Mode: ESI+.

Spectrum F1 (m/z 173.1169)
{"mass": [67.054, 71.049, 81.033, 81.070, 85.065, 93.070, 95.085, 109.028, 109.065, 109.101, 113.059, 119.085, 122.019, 127.039, 127.075, 137.060, 137.096, 150.014, 155.033, 155.070, 155.106, 173.117], "ab": [597, 206, 528, 171, 98, 105, 180, 423, 119, 999, 256, 87, 123, 126, 182, 113, 175, 314, 156, 98, 100, 168], "annotation": ["C5H7+", "C4H7O+", "C5H5O+ (loss of C4H12O2)", "C6H9+ (loss of C3H8O3)", "C5H9O+ (loss of C4H8O2)", "C7H9+ (loss of C2H8O3)", "C7H11+ (loss of C2H6O3)", "", "C7H9O+ (loss of C2H8O2)", "C8H13+ (loss of CH2O2 + H2O)", "C6H9O2+ (loss of C3H8O)", "C9H11+ (loss of 3 H2O)", "", "", "C7H11O2+ (loss of C2H6O)", "", "C9H13O+ (loss of 2 H2O)", "", "", "", "C9H15O2+ (loss of H2O)", "C9H17O3+ (precursor)"]}
ID: Ion C9H17O3+, likely [M+H]+ of C9H16O3; structure open. Estimated probability 0.96. Eluted at 1.2 min.

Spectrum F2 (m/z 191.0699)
{"mass": [69.070, 81.070, 91.054, 93.070, 113.963, 116.002, 116.966, 121.065, 121.101, 131.974, 134.012, 135.080, 139.982, 145.064, 147.080, 149.023, 163.075, 164.079, 167.977, 174.055, 176.046, 191.070], "ab": [11, 30, 16, 17, 24, 15, 26, 142, 12, 18, 22, 23, 50, 11, 15, 19, 261, 17, 117, 38, 21, 999], "annotation": ["", "", "C7H7+", "C7H9+ (loss of C4H2O3)", "", "", "", "C8H9O+ (loss of C3H2O2)", "", "", "", "C9H11O+ (loss of C2O2)", "", "C10H9O+ (loss of CH2O2)", "C10H11O+ (loss of CO2)", "C8H5O3+ (loss of C3H6)", "C10H11O2+ (loss of CO)", "", "", "", "", "C11H11O3+ (precursor)"]}
ID: Ion formula C11H11O3+; adduct and structure open. Estimated probability 0.91. Eluted at 1.3 min.

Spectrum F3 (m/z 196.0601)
{"mass": [71.013, 81.033, 81.070, 93.070, 109.028, 109.065, 110.060, 113.963, 119.085, 127.039, 131.974, 136.039, 137.023, 137.059, 150.091, 151.075, 154.049, 155.033, 165.088, 178.049, 178.086, 179.070], "ab": [140, 999, 158, 139, 926, 164, 157, 200, 119, 278, 149, 370, 133, 366, 148, 121, 206, 778, 796, 285, 551, 183], "annotation": ["C3H3O2+", "C5H5O+", "C6H9+", "C7H9+", "C6H5O2+ (loss of C3H5NO2)", "C7H9O+ (loss of C2HNO3)", "C6H8NO+ (loss of C3H2O3)", "", "", "C6H7O3+ (loss of C3H3NO)", "", "C7H6NO2+ (loss of C2H4O2)", "C7H5O3+ (loss of C2H5NO)", "C8H9O2+ (loss of CHNO2)", "", "", "C7H8NO3+ (loss of C2H2O)", "C7H7O4+ (loss of C2H3N)", "", "C9H8NO3+ (loss of H2O)", "", ""]}
ID: Ion formula C9H10NO4+; adduct and structure open. Estimated probability 0.97. Eluted at 1.3 min.

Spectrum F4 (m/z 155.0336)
{"mass": [53.039, 67.054, 71.013, 71.049, 72.937, 81.033, 82.037, 85.028, 93.070, 95.085, 109.028, 109.101, 110.031, 111.080, 113.963, 127.039, 131.974, 137.023, 137.096, 138.027, 155.033], "ab": [71, 28, 45, 12, 19, 417, 15, 11, 14, 13, 999, 32, 44, 12, 47, 146, 18, 245, 11, 14, 114], "annotation": ["C4H5+", "", "C3H3O2+ (loss of C4H4O2)", "", "", "C5H5O+ (loss of C2H2O3)", "", "", "", "", "C6H5O2+ (loss of CH2O2)", "", "", "", "", "C6H7O3+ (loss of CO)", "", "C7H5O3+ (loss of H2O)", "", "", "C7H7O4+ (precursor)"]}
ID: Ion formula C7H7O4+; adduct and structure open. Estimated probability 1.00. Eluted at 1.3 min.

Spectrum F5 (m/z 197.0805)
{"mass": [93.070, 95.049, 97.028, 107.085, 111.044, 111.080, 115.039, 125.023, 125.059, 128.950, 135.080, 139.039, 139.075, 142.050, 153.091, 154.094, 156.102, 157.049, 163.075, 180.101, 181.085, 182.089], "ab": [92, 85, 107, 161, 91, 103, 113, 353, 229, 112, 288, 314, 183, 304, 999, 138, 80, 373, 271, 193, 608, 87], "annotation": ["C7H9+", "C6H7O+", "C5H5O2+", "C8H11+ (loss of C2H2O4)", "C6H7O2+ (loss of C4H6O2)", "C7H11O+ (loss of C3H2O3)", "C5H7O3+ (loss of C5H6O)", "C6H5O3+ (loss of C4H8O)", "C7H9O2+ (loss of C3H4O2)", "", "C9H11O+ (loss of CH2O3)", "C7H7O3+ (loss of C3H6O)", "C8H11O2+ (loss of C2H2O2)", "", "C9H13O2+ (loss of CO2)", "", "", "C7H9O4+ (loss of C3H4)", "", "", "", ""]}
ID: Ion formula C10H13O4+; adduct and structure open. Estimated probability 0.99. Eluted at 1.4 min.

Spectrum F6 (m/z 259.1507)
{"mass": [79.054, 81.070, 93.070, 109.028, 121.101, 151.072, 163.072, 165.088, 166.092, 183.101, 195.098, 196.102, 201.112, 206.051, 211.094, 215.056, 227.125, 228.083, 228.128, 229.001, 231.065, 257.069], "ab": [13, 24, 18, 20, 24, 191, 50, 999, 35, 27, 676, 32, 56, 23, 13, 76, 211, 18, 12, 12, 43, 13], "annotation": ["", "", "", "", "", "", "C6H7N6+ (loss of C3H12O3)", "C6H9N6+ (loss of C3H10O3)", "", "", "C7H11N6O+ (loss of C2H8O2)", "", "", "", "", "", "C8H15N6O2+ (loss of CH4O)", "", "", "", "", ""]}
ID: Ion C9H19N6O3+, likely [M+H]+ of C9H18N6O3; structure open. Likely class: Triazines. Estimated probability 0.96. Eluted at 1.4 min.
Structure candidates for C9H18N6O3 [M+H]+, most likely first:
COCNc1nc(NCOC)nc(NCOC)n1, p=0.45
COCNc1nc(N)nc(N(COC)COC)n1, p=0.24
something else, p=0.31

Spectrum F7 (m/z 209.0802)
{"mass": [81.070, 84.959, 91.054, 113.963, 121.065, 124.073, 135.080, 143.997, 147.080, 149.023, 151.039, 157.992, 163.075, 167.070, 167.977, 168.064, 173.059, 176.046, 185.987, 191.070, 192.074, 209.079], "ab": [62, 83, 70, 53, 272, 66, 40, 43, 98, 54, 43, 68, 224, 68, 109, 44, 54, 149, 166, 999, 58, 181], "annotation": ["C6H9+", "", "C7H7+", "", "C8H9O+ (loss of C3H4O3)", "", "C9H11O+ (loss of C2H2O3)", "", "C10H11O+ (loss of CH2O3)", "C8H5O3+ (loss of C3H8O)", "C8H7O3+ (loss of C3H6O)", "", "C10H11O2+ (loss of CH2O2)", "C9H11O3+ (loss of C2H2O)", "", "", "C11H9O2+ (loss of 2 H2O)", "C10H8O3+•", "", "C11H11O3+ (loss of H2O)", "", "C11H13O4+ (precursor)"]}
ID: Ion C11H13O4+, likely [M+H]+ of C11H12O4; structure open. Estimated probability 0.97. Eluted at 1.4 min.

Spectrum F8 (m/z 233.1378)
{"mass": [59.049, 69.070, 79.054, 81.070, 91.054, 93.070, 95.085, 109.101, 119.085, 121.065, 121.101, 123.044, 137.096, 147.080, 157.049, 165.091, 179.106, 183.101, 197.117, 201.112, 205.086, 221.101], "ab": [89, 129, 325, 119, 117, 430, 99, 103, 402, 182, 291, 137, 333, 281, 179, 834, 143, 445, 126, 999, 86, 82], "annotation": ["C3H7O+", "C5H9+", "C6H7+", "C6H9+", "C7H7+", "C7H9+", "C7H11+", "C8H13+", "C9H11+", "C8H9O+", "C9H13+", "C7H7O2+", "C9H13O+ (loss of C2H8O4)", "C10H11O+ (loss of CH10O4)", "", "C10H13O2+ (loss of CH8O3)", "C11H15O2+ (loss of 3 H2O)", "C10H15O3+ (loss of CH6O2)", "C11H17O3+ (loss of 2 H2O)", "C10H17O4+ (loss of CH4O)", "", ""]}
ID: Ion C11H21O5+, likely [M+H]+ of C11H20O5; structure open. Estimated probability 0.96. Eluted at 1.4 min.

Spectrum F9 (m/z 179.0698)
{"mass": [56.965, 58.065, 91.054, 93.070, 95.049, 105.070, 109.028, 115.004, 116.002, 119.049, 119.085, 120.044, 121.064, 124.010, 133.064, 134.059, 135.044, 137.059, 138.091, 151.075, 161.059, 179.070], "ab": [92, 65, 81, 72, 83, 115, 59, 49, 36, 170, 64, 87, 999, 113, 280, 53, 36, 69, 111, 62, 600, 641], "annotation": ["", "", "C7H7+ (loss of C3H4O3)", "C7H9+ (loss of C3H2O3)", "C6H7O+ (loss of C4H4O2)", "C8H9+ (loss of C2H2O3)", "C6H5O2+ (loss of C4H6O)", "", "", "C8H7O+ (loss of C2H4O2)", "", "", "C8H9O+ (loss of C2H2O2)", "", "C9H9O+ (loss of CH2O2)", "", "", "C8H9O2+ (loss of C2H2O)", "", "C9H11O2+ (loss of CO)", "C10H9O2+ (loss of H2O)", "C10H11O3+ (precursor)"]}
ID: Ion formula C10H11O3+; adduct and structure open. Estimated probability 1.00. Eluted at 1.4 min.

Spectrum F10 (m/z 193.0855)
{"mass": [69.033, 81.070, 83.013, 85.028, 95.049, 107.049, 109.064, 119.085, 125.023, 133.065, 135.044, 137.023, 137.059, 147.044, 147.080, 151.075, 155.070, 165.054, 165.091, 174.054, 175.075, 193.085], "ab": [104, 187, 586, 158, 186, 149, 180, 114, 713, 138, 542, 999, 161, 106, 133, 546, 176, 425, 243, 275, 206, 837], "annotation": ["C4H5O+", "C6H9+", "C4H3O2+", "C4H5O2+", "C6H7O+ (loss of C5H6O2)", "C7H7O+ (loss of C4H6O2)", "C7H9O+ (loss of C4H4O2)", "C9H11+ (loss of C2H2O3)", "C6H5O3+ (loss of C5H8)", "C9H9O+ (loss of C2H4O2)", "C8H7O2+ (loss of C3H6O)", "C7H5O3+ (loss of C4H8)", "C8H9O2+ (loss of C3H4O)", "C9H7O2+ (loss of C2H6O)", "C10H11O+ (loss of CH2O2)", "C9H11O2+ (loss of C2H2O)", "C8H11O3+ (loss of C3H2)", "C9H9O3+ (loss of C2H4)", "C10H13O2+ (loss of CO)", "", "C11H11O2+ (loss of H2O)", "C11H13O3+ (precursor)"]}
ID: Ion formula C11H13O3+; adduct and structure open. Estimated probability 0.99. Eluted at 1.5 min.

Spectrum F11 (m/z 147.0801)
{"mass": [55.018, 56.965, 69.033, 79.054, 91.054, 92.057, 103.054, 105.070, 107.049, 117.070, 118.065, 119.049, 119.085, 120.089, 123.964, 124.015, 128.062, 129.070, 130.073, 132.057, 145.064, 147.080], "ab": [13, 7, 12, 12, 212, 11, 14, 30, 33, 31, 19, 28, 202, 16, 14, 13, 8, 126, 10, 28, 8, 999], "annotation": ["C3H3O+ (loss of C7H8)", "", "C4H5O+ (loss of C6H6)", "C6H7+ (loss of C4H4O)", "C7H7+ (loss of C3H4O)", "", "C8H7+ (loss of C2H4O)", "C8H9+ (loss of C2H2O)", "C7H7O+ (loss of C3H4)", "C9H9+ (loss of CH2O)", "", "C8H7O+ (loss of C2H4)", "C9H11+ (loss of CO)", "", "", "", "", "C10H9+ (loss of H2O)", "", "C9H8O+•", "", "C10H11O+ (precursor)"]}
ID: Ion formula C10H11O+; adduct and structure open. Estimated probability 1.00. Eluted at 1.5 min.

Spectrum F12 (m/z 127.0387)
{"mass": [53.039, 57.034, 71.013, 71.049, 79.054, 81.033, 81.070, 82.037, 83.012, 83.049, 85.028, 85.065, 99.044, 109.028, 109.065, 110.032, 127.039], "ab": [106, 13, 15, 41, 13, 999, 79, 45, 12, 12, 38, 28, 50, 842, 26, 42, 754], "annotation": ["C4H5+ (loss of C2H2O3)", "", "", "C4H7O+ (loss of C2O2)", "", "C5H5O+ (loss of CH2O2)", "", "", "", "", "", "", "C5H7O2+ (loss of CO)", "C6H5O2+ (loss of H2O)", "", "", "C6H7O3+ (precursor)"]}
ID: Ion formula C6H7O3+; adduct and structure open. Estimated probability 1.00. Eluted at 1.5 min.

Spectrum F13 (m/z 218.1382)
{"mass": [79.054, 81.070, 93.070, 109.101, 113.059, 119.085, 121.101, 128.950, 135.080, 137.096, 146.961, 147.080, 153.090, 163.075, 165.091, 176.971, 181.086, 183.101, 194.943, 194.982, 200.070, 201.112], "ab": [103, 100, 125, 101, 91, 152, 121, 105, 125, 130, 87, 109, 124, 86, 548, 398, 103, 457, 150, 216, 634, 999], "annotation": ["C6H7+", "C6H9+", "C7H9+", "C8H13+", "C6H9O2+", "C9H11+ (loss of CH9NO4)", "C9H13+ (loss of CH7NO4)", "", "C9H11O+ (loss of CH9NO3)", "C9H13O+ (loss of CH7NO3)", "", "C10H11O+ (loss of H9NO3)", "C9H13O2+ (loss of CH7NO2)", "", "C10H13O2+ (loss of 2 H2O + NH3)", "", "", "C10H15O3+ (loss of H2O + NH3)", "", "", "", "C10H17O4+ (loss of NH3)"]}
ID: Ion formula C10H20NO4+; adduct and structure open. Estimated probability 0.99. Eluted at 1.6 min.

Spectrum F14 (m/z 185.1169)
{"mass": [57.070, 67.054, 79.054, 81.070, 82.073, 93.070, 95.085, 97.065, 102.055, 102.091, 111.044, 121.101, 122.104, 123.080, 123.116, 125.059, 131.085, 139.111, 149.096, 167.106, 168.110, 185.117], "ab": [45, 267, 159, 999, 39, 185, 76, 32, 35, 35, 42, 981, 67, 31, 349, 114, 47, 80, 211, 653, 44, 880], "annotation": ["C4H9+", "C5H7+", "C6H7+", "C6H9+", "", "C7H9+ (loss of C3H8O3)", "C7H11+ (loss of C3H6O3)", "", "", "", "C6H7O2+ (loss of C4H10O)", "C9H13+ (loss of CH2O2 + H2O)", "", "", "C9H15+ (loss of CH2O3)", "C7H9O2+ (loss of C3H8O)", "C10H11+ (loss of 3 H2O)", "C9H15O+ (loss of CH2O2)", "C10H13O+ (loss of 2 H2O)", "C10H15O2+ (loss of H2O)", "", "C10H17O3+ (precursor)"]}
ID: Ion formula C10H17O3+; adduct and structure open. Estimated probability 1.00. Eluted at 1.6 min.

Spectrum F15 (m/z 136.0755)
{"mass": [53.039, 79.054, 81.033, 91.054, 92.057, 109.028, 127.039, 136.075], "ab": [89, 14, 40, 999, 51, 522, 131, 348], "annotation": ["C4H5+ (loss of C4H5NO)", "", "C5H5O+ (loss of C3H5N)", "C7H7+ (loss of CH3NO)", "", "", "", "C8H10NO+ (precursor)"]}
ID: Ion formula C8H10NO+; adduct and structure open. Estimated probability 1.00. Eluted at 1.6 min.

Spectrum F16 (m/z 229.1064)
{"mass": [69.033, 71.049, 81.070, 83.013, 85.028, 95.049, 109.065, 125.023, 137.059, 137.096, 141.054, 151.075, 153.054, 155.070, 165.091, 167.070, 169.049, 193.085, 194.089, 211.096, 212.100, 229.106], "ab": [55, 29, 94, 167, 41, 76, 108, 504, 144, 27, 400, 64, 48, 318, 99, 204, 297, 999, 59, 605, 34, 108], "annotation": ["C4H5O+", "", "C6H9+", "C4H3O2+", "C4H5O2+", "C6H7O+", "C7H9O+", "C6H5O3+", "C8H9O2+ (loss of C3H8O3)", "", "C7H9O3+ (loss of C4H8O2)", "C9H11O2+ (loss of C2H6O3)", "C8H9O3+ (loss of C3H8O2)", "C8H11O3+ (loss of C3H6O2)", "C10H13O2+ (loss of CH2O2 + H2O)", "C9H11O3+ (loss of C2H6O2)", "C8H9O4+ (loss of C3H8O)", "C11H13O3+ (loss of 2 H2O)", "", "C11H15O4+ (loss of H2O)", "", "C11H17O5+ (precursor)"]}
ID: Ion formula C11H17O5+; adduct and structure open. Likely class: Pyrans. Estimated probability 1.00. Eluted at 1.6 min.

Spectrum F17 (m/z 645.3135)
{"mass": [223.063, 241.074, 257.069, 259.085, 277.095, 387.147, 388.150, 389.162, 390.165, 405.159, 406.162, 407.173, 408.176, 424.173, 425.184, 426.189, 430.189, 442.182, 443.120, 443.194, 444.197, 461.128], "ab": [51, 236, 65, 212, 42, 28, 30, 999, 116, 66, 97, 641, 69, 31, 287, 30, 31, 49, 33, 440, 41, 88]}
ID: No confident match or formula. Eluted at 1.7 min.

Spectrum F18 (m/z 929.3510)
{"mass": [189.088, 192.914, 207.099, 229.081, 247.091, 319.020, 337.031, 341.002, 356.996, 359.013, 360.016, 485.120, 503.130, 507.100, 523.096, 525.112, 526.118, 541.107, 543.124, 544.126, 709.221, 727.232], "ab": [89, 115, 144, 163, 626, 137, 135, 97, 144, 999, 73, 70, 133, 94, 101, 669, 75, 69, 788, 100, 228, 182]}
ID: No annotation. Eluted at 1.8 min.

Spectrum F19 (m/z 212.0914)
{"mass": [95.049, 109.028, 111.044, 113.059, 137.023, 137.059, 151.075, 153.054, 155.034, 155.070, 172.096, 173.044, 179.070, 197.080], "ab": [18, 21, 12, 10, 23, 87, 39, 11, 240, 999, 80, 33, 53, 146], "annotation": ["", "", "", "", "", "C8H9O2+ (loss of C2H5NO2)", "", "", "C7H7O4+ (loss of C3H7N)", "C8H11O3+ (loss of C2H3NO)", "", "", "", ""]}
ID: Ion formula C10H14NO4+; adduct and structure open. Estimated probability 0.98. Eluted at 1.8 min.

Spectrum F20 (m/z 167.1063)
{"mass": [67.054, 69.070, 79.054, 81.070, 83.049, 84.959, 91.054, 93.070, 95.085, 97.065, 107.049, 107.085, 111.044, 121.101, 122.104, 123.080, 123.116, 125.059, 131.085, 139.111, 149.096, 167.106], "ab": [119, 38, 576, 261, 42, 187, 45, 431, 92, 174, 38, 85, 219, 999, 72, 236, 38, 549, 72, 37, 287, 654], "annotation": ["C5H7+", "", "C6H7+ (loss of C4H8O2)", "C6H9+ (loss of C4H6O2)", "C5H7O+ (loss of C5H8O)", "", "C7H7+ (loss of C3H8O2)", "C7H9+ (loss of C3H6O2)", "C7H11+ (loss of C3H4O2)", "C6H9O+ (loss of C4H6O)", "", "C8H11+ (loss of C2H4O2)", "C6H7O2+ (loss of C4H8)", "C9H13+ (loss of CH2O2)", "", "C8H11O+ (loss of C2H4O)", "", "C7H9O2+ (loss of C3H6)", "C10H11+ (loss of 2 H2O)", "", "C10H13O+ (loss of H2O)", "C10H15O2+ (precursor)"]}
ID: Ion formula C10H15O2+; adduct and structure open. Estimated probability 1.00. Eluted at 1.8 min.

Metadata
Organism listed for the study: Alternaria
Instrument: Q Exactive
Sample metadata: method: C18 reverse phase, positive ESI, Q Exactive; extract: ethyl acetate
Project: Chemical and Genetic Fungal Diversity
Tags: LCMS, ALTERNARIA
Repository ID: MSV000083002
